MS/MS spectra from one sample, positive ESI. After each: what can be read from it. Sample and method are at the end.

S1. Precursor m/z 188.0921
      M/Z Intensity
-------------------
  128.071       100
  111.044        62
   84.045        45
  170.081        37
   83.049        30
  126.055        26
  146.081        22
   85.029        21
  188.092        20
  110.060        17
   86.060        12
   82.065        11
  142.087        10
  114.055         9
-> Tentative: Alaremycin 2 (C8H13NO4, [M+H]+), CC(=O)NC(C)C(=O)CCC(=O)O, or a close isomer. Retention 47 s.
Annotated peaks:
- 188.092 C8H14NO4+ precursor
- 170.081 C8H12NO3+
- 146.081 C6H12NO3+
- 142.087 C7H12NO2+
- 128.071 C6H10NO2+
- 111.044 C6H7O2+
- 110.060 C6H8NO+
- 86.060 C4H8NO+
- 83.049 C5H7O+
- 82.065 C5H8N+

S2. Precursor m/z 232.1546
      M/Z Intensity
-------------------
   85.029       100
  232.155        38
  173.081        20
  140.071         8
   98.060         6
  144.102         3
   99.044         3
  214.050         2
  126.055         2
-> acylcarnitine; CAR 4:0; C11H21NO4; [M+H]+. Retention 120 s.
Annotated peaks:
- 232.155 C11H22NO4+ precursor
- 173.081 C8H13O4+
- 98.060 C5H8NO+
- 85.029 C4H5O2+

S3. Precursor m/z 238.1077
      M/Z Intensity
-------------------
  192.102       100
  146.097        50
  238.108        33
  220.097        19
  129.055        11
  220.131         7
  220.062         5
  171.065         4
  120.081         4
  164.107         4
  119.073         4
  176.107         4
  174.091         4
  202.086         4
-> C12H15NO4, [M+H]+: CC(NC(Cc1ccccc1)C(=O)O)C(=O)O or an isomer (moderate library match). Retention 127 s.
Annotated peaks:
- 238.108 C12H16NO4+ precursor
- 192.102 C11H14NO2+
- 164.107 C10H14NO+
- 146.097 C10H12N+
- 120.081 C8H10N+

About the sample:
Source given for the study: environmental samples
MS platform: Q Exactive
This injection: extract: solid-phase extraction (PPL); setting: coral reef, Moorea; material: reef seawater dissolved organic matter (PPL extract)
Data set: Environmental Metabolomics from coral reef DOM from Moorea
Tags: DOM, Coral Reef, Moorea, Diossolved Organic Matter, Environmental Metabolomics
